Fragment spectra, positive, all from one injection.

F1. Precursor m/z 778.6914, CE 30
83.0854   2
95.0852   5 "C7H11+"
102.1275   100
109.1008   3
121.1010   3
135.1167   3
493.4251   10 "C31H57O4+"
519.4421   2
521.4556   6 "C33H61O4+"
533.4557   2
535.4739   6
549.4860   6 "C35H65O4+"
577.5221   5
Result: Ion formula C48H92NO6+; adduct and structure open. Likely class: Glycerolipids. RT 20.4 min.

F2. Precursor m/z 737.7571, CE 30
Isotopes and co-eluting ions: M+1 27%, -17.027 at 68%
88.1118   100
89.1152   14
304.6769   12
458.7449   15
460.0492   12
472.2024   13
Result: Unassigned. RT 20.3 min.

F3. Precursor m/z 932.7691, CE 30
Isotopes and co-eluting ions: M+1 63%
105.0696   38 "C8H9+"
107.0853   32 "C8H11+"
109.1009   35 "C8H13+"
117.0697   27 "C9H9+"
119.0853   44 "C9H11+"
121.1009   30 "C9H13+"
123.1167   15 "C9H15+"
129.0695   14 "C10H9+"
131.0853   44 "C10H11+"
133.1010   35 "C10H13+"
135.1166   23 "C10H15+"
137.1323   9 "C10H17+"
143.0856   12 "C11H11+"
145.1012   30 "C11H13+"
147.1169   20 "C11H15+"
149.1322   12 "C11H17+"
157.1011   10 "C12H13+"
159.1168   26 "C12H15+"
161.1323   28 "C12H17+"
163.1483   10 "C12H19+"
171.1168   13 "C13H15+"
173.1322   22 "C13H17+"
175.1478   14 "C13H19+"
185.1325   14 "C14H17+"
187.1475   15 "C14H19+"
199.1480   11 "C15H19+"
201.1636   37 "C15H21+"
267.2113   14
285.2209   10 "C20H29O+"
287.2364   18 "C20H31O+"
327.2890   20 "C20H39O3+"
361.2734   15 "C23H37O3+"
611.5032   49 "C40H67O4+"
613.5187   100 "C40H69O4+"
645.4875   13 "C43H65O4+"
647.5032   14 "C43H67O4+"
Result: Level 3: TG 57:9 | C60H98O6 | [M+NH4]+. RT 20.4 min.

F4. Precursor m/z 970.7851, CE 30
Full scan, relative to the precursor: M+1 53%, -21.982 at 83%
105.0701   82 "C8H9+"
107.0856   57 "C8H11+"
109.1007   88 "C8H13+"
117.0697   39 "C9H9+"
119.0861   100 "C9H11+"
121.1011   80 "C9H13+"
131.0856   82 "C10H11+"
133.1009   41 "C10H13+"
145.1016   63 "C11H13+"
159.1175   44 "C12H15+"
171.1176   49
183.1148   39
201.1641   48 "C15H21+"
203.1812   39
365.3044   45 "C23H41O3+"
450.0519   41
649.5238   66
651.5418   65 "C39H73NO6+•"
Result: Ion formula C63H104NO6+; adduct and structure open. Likely class: Glycerolipids. RT 20.4 min.

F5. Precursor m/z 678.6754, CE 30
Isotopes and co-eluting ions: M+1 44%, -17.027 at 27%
72.0888   8
81.0700   9 "C6H9+"
83.0854   62 "C6H11+"
84.0886   7
85.1010   36 "C6H13+"
86.1045   5
88.1118   7
95.0853   10 "C7H11+"
97.1010   100 "C7H13+"
98.1045   17
109.1007   10 "C8H13+"
111.1165   72 "C8H15+"
112.1202   16
121.1026   5
123.1171   7 "C9H15+"
125.1323   27 "C9H17+"
126.1362   9
136.1198   4
139.1476   5 "C10H19+"
247.2435   8
265.2535   7
266.2540   6
276.7634   4
284.7757   4
330.3145   4 "C23H40N+"
348.6889   4
Result: Ion formula C44H88NO3+; adduct and structure open. RT 20.4 min.

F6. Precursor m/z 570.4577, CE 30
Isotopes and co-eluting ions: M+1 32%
88.1122   26
89.0593   100 "C4H9O2+"
102.1280   14
133.0856   72 "C6H13O3+"
177.1125   32 "C8H17O4+"
371.2280   20
486.2430   9
Result: Ion formula C29H64NO9+; adduct and structure open. Likely class: Organooxygen compounds. RT 20.4 min.

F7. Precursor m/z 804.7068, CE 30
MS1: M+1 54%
93.0696   17 "C7H9+"
95.0853   81 "C7H11+"
96.0887   16
97.1008   37 "C7H13+"
107.0853   23 "C8H11+"
109.1009   56 "C8H13+"
110.1043   18
111.1162   19 "C8H15+"
121.1008   57 "C9H13+"
122.1042   18
123.1167   30 "C9H15+"
135.1167   51 "C10H15+"
149.1320   22 "C11H17+"
325.2727   19 "C20H37O3+"
506.4294   20
507.4346   25
508.4459   25
509.4487   20
519.4416   27
520.4444   80
521.4510   100
533.4542   20 "C34H61O4+"
534.4594   35
535.4648   33
536.4749   17
547.4715   58 "C35H63O4+"
548.4749   60
549.4832   88
560.4764   25
561.4822   40
562.4908   58
563.4946   53
576.5076   26
577.5120   27
590.5211   16
591.5276   20
Result: Level 3: TG 47:3 | C50H90O6 | [M+NH4]+. RT 20.4 min.

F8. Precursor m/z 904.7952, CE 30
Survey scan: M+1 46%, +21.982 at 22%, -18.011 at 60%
95.0855   80 "C7H11+"
97.1013   47 "C7H13+"
102.1275   100
107.0857   24 "C8H11+"
109.1009   64 "C8H13+"
111.1169   21 "C8H15+"
119.0859   25 "C9H11+"
121.1015   54 "C9H13+"
123.1167   42 "C9H15+"
133.1010   20 "C10H13+"
135.1172   52 "C10H15+"
149.1324   33 "C11H17+"
178.1021   19
325.2747   26
339.2881   27 "C21H39O3+"
587.5031   32 "C38H67O4+"
589.5169   96 "C38H69O4+"
591.5120   83
601.5181   26 "C39H69O4+"
603.5364   60
605.5094   90
617.5435   66
619.5316   78
Result: Ion formula C56H106NO7+; adduct and structure open. Likely class: Glycerolipids. RT 20.4 min.

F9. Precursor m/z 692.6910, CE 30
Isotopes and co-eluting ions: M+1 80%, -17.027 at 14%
81.0698   45 "C6H9+"
83.0855   92 "C6H11+"
88.1119   44
95.0856   100 "C7H11+"
97.1013   65 "C7H13+"
102.1277   32
109.1012   91 "C8H13+"
111.1168   38 "C8H15+"
123.1168   48 "C9H15+"
137.1321   32 "C10H17+"
Result: Tentative composition C45H90NO3+. RT 20.3 min.

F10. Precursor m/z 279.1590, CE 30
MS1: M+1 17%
60.0621   8
149.0232   100 "C8H5O3+ (loss of C8H18O)"
158.8773   10
Result: Ion formula C16H23O4+; adduct and structure open. Likely class: Benzene and substituted derivatives. RT 20.4 min.
Structure candidates for C16H22O4 [M+H]+, most likely first: Dibutyl phthalate, CCCCOC(=O)c1ccccc1C(=O)OCCCC: 26% | Diisobutyl phthalate, CC(C)COC(=O)c1ccccc1C(=O)OCC(C)C: 4% | Octyl hydrogen phthalate, CCCCCCCCOC(=O)c1ccccc1C(=O)O: 4% | not listed: 66%

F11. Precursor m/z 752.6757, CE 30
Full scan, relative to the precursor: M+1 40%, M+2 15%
81.0697   15 "C6H9+"
83.0855   8 "C6H11+"
85.0645   4 "C5H9O+"
85.1011   8 "C6H13+"
88.1119   100
89.1153   19
95.0853   21 "C7H11+"
97.1007   11 "C7H13+"
102.1276   8
109.1010   14 "C8H13+"
111.1170   3
121.1013   7 "C9H13+"
123.1168   6 "C9H15+"
127.1117   3
135.1174   6 "C10H15+"
137.1321   4
149.1335   4
155.1428   5 "C10H19O+"
165.1623   3
183.1743   9 "C12H23O+"
211.2045   10 "C14H27O+"
239.2365   3
423.3468   7 "C26H47O4+"
439.3818   6
451.3789   5
453.3941   4
467.4096   50 "C29H55O4+"
468.4144   4
479.4083   21 "C30H55O4+"
495.4385   11 "C31H59O4+"
507.4416   45
523.4742   7
535.4716   36 "C34H63O4+"
536.4713   4
563.5038   16 "C36H67O4+ (loss of C10H23NO2)"
633.5881   3
Result: Ion formula C46H90NO6+; adduct and structure open. Likely class: Glycerolipids. RT 20.3 min.

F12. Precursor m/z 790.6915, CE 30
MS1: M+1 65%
83.0854   27 "C6H11+"
88.1120   13
89.0596   12
93.0703   9 "C7H9+"
95.0853   29 "C7H11+"
97.0650   6 "C6H9O+"
97.1012   25 "C7H13+"
102.1277   18
107.0862   8 "C8H11+"
109.1014   29 "C8H13+"
111.1166   14 "C8H15+"
121.1013   42 "C9H13+"
123.1168   15 "C9H15+"
133.0859   11
135.1170   26 "C10H15+"
149.1324   13 "C11H17+"
163.1484   16 "C12H19+"
184.0723   7
191.1789   6 "C14H23+"
222.1355   6
233.2271   12
249.8741   6
325.2749   26 "C23H35N+•"
390.8873   6
477.3967   21
491.4110   13
505.4252   100 "C32H57O4+"
506.4319   12 "C32H58O4+•"
533.4559   31 "C34H61O4+"
547.4705   40 "C35H63O4+"
549.4938   8
561.4929   15
575.5037   71 "C37H67O4+"
589.5216   15
603.5317   16 "C39H71O4+ (loss of C10H21NO2)"
Result: Ion formula C49H92NO6+; adduct and structure open. Likely class: Glycerolipids. RT 20.3 min.

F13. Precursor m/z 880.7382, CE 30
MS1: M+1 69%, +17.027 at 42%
93.0697   35 "C7H9+"
95.0853   65 "C7H11+"
97.1009   24 "C7H13+"
105.0697   22 "C8H9+"
107.0853   26 "C8H11+"
109.1008   42 "C8H13+"
111.1168   11 "C8H15+"
117.0696   31 "C9H9+"
119.0853   35 "C9H11+"
121.1010   48 "C9H13+"
123.1161   19 "C9H15+"
129.0703   13 "C10H9+"
131.0852   46 "C10H11+"
133.1008   18 "C10H13+"
135.1168   41 "C10H15+"
137.1318   16 "C10H17+"
145.1011   28 "C11H13+"
147.1172   15 "C11H15+"
149.1319   19 "C11H17+"
157.1013   14 "C12H13+"
159.1167   25 "C12H15+"
161.1326   17 "C12H17+"
171.1165   16 "C13H15+"
173.1321   23 "C13H17+"
185.1328   12 "C14H17+"
187.1477   31 "C14H19+"
201.1636   35 "C15H21+"
267.2111   15 "C20H27+"
311.2588   19
325.2733   51 "C20H37O3+"
339.2906   18 "C24H37N+•"
561.4868   100 "C36H65O4+"
575.5026   41 "C37H67O4+"
589.5201   53 "C41H67NO+•"
595.4717   43 "C39H63O4+"
609.4909   17
Result: Ion formula C56H98NO6+; adduct and structure open. Likely class: Glycerolipids. RT 20.4 min.

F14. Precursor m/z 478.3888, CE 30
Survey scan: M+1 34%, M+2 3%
88.1119   100 "C5H14N+"
Result: Ion formula C29H52NO4+; adduct and structure open. RT 20.3 min.

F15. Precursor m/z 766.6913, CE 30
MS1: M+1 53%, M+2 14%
81.0698   26 "C6H9+"
83.0854   23 "C6H11+"
85.1009   8 "C6H13+"
95.0853   42 "C7H11+"
97.1010   22 "C7H13+"
102.1275   29
103.1313   7
109.1010   30 "C8H13+"
111.1163   13 "C8H15+"
121.1008   9 "C9H13+"
123.1166   23 "C9H15+"
125.1328   5 "C9H17+"
135.1168   10 "C10H15+"
137.1323   11 "C10H17+"
149.1330   5 "C11H17+"
151.1483   5 "C11H19+"
183.1744   6 "C12H23O+"
299.2581   8 "C18H35O3+"
467.4097   37 "C29H55O4+"
468.4138   6
479.4085   27 "C30H55O4+"
481.4256   37
493.4247   16 "C31H57O4+"
495.4412   31 "C31H59O4+"
507.4406   100 "C32H59O4+"
508.4445   12
509.4548   16 "C32H61O4+"
521.4561   45 "C33H61O4+"
522.4604   6
523.4720   34 "C33H63O4+"
535.4713   39 "C34H63O4+"
536.4788   6
549.4877   31 "C35H65O4+"
563.5018   21 "C36H67O4+"
577.5219   6
591.5336   16 "C38H71O4+ (loss of C9H21NO2)"
Result: Ion formula C47H92NO6+; adduct and structure open. Likely class: Glycerolipids. RT 20.3 min.

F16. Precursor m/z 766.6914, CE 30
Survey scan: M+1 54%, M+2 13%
81.0697   32 "C6H9+"
83.0854   22 "C6H11+"
85.1012   10 "C6H13+"
88.1118   12
95.0853   43 "C7H11+"
97.1009   21 "C7H13+"
102.1275   43
103.1312   7
107.0848   5 "C8H11+"
109.1009   35 "C8H13+"
111.1164   18 "C8H15+"
121.1010   12 "C9H13+"
123.1167   27 "C9H15+"
125.1322   6 "C9H17+"
135.1168   10 "C10H15+"
137.1323   6 "C10H17+"
151.1484   5 "C11H19+"
183.1744   10 "C12H23O+"
211.2065   6
265.2515   6 "C18H33O+"
299.2587   10
467.4092   52 "C29H55O4+"
479.4097   28 "C30H55O4+"
481.4248   34 "C30H57O4+"
493.4252   17 "C31H57O4+"
495.4395   26 "C31H59O4+"
507.4409   100 "C32H59O4+"
509.4569   29
521.4551   68 "C33H61O4+"
523.4717   46 "C33H63O4+"
535.4715   28 "C34H63O4+"
537.4894   5
549.4880   48 "C35H65O4+"
563.5048   19
577.5222   8
591.5303   21
Result: Ion formula C47H92NO6+; adduct and structure open. Likely class: Glycerolipids. RT 20.3 min.

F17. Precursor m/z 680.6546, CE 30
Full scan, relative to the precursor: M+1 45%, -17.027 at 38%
81.0697   10 "C6H9+"
83.0854   57 "C6H11+"
85.1009   32 "C6H13+"
88.1115   8
90.9805   3
95.0853   13 "C7H11+"
97.1010   100 "C7H13+"
102.1277   5
109.1010   9 "C8H13+"
111.0808   4
111.1166   75 "C8H15+"
121.1012   8 "C9H13+"
123.1166   5 "C9H15+"
125.0967   5 "C8H13O+"
125.1323   32 "C9H17+"
127.1480   3
127.8362   4
135.1176   5
139.1116   4
139.1488   7 "C10H19+"
149.1327   8 "C11H17+"
153.1641   5 "C11H21+"
163.1487   7 "C12H19+"
167.1429   7 "C11H19O+"
177.1649   5
181.1579   3
233.2266   12 "C17H29+"
251.2360   19 "C17H31O+"
Result: Ion formula C43H86NO4+; adduct and structure open. RT 20.3 min.

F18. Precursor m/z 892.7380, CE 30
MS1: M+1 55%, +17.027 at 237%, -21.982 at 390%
95.0853   100 "C7H11+"
97.0647   13 "C6H9O+"
97.1012   39 "C7H13+"
105.0701   25 "C8H9+"
107.0856   43 "C8H11+"
109.1012   50 "C8H13+"
117.0699   18 "C9H9+"
119.0858   28 "C9H11+"
121.1013   47 "C9H13+"
123.1171   38 "C9H15+"
131.0855   34 "C10H11+"
133.1013   33 "C10H13+"
135.1173   41 "C10H15+"
145.1013   23 "C11H13+"
147.1174   35 "C11H15+"
149.1317   21 "C11H17+"
159.1174   18 "C12H15+"
161.1328   14 "C12H17+"
163.1482   27 "C12H19+"
173.1329   13 "C13H17+"
197.1320   14 "C15H17+"
201.1639   26 "C15H21+"
243.2120   15
313.2722   18 "C19H37O3+"
325.2745   18
573.4910   54
575.5132   28
577.5175   86 "C37H69O4+"
579.5143   37
591.5142   33
593.5176   33
597.4865   17 "C39H65O4+"
605.5328   65
607.5285   33 "C38H71O5+"
619.5294   21 "C39H71O5+"
633.5486   13
Result: Tentative composition C57H98NO6+. RT 20.3 min.

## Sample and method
Sample origin: Caenorhabditis elegans
Mass spectrometer: Thermo Orbitrap ID-X Tribrid
Study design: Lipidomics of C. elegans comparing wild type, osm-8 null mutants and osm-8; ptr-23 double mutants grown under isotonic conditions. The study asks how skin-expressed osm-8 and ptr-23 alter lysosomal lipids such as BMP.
Method: positive mode lipidomics, C18
Medium: NGM plates with OP50, 51 mM NaCl
Genotype: wild type
Time: day 1 adult
Material: whole worms (day 1 adults)
Title: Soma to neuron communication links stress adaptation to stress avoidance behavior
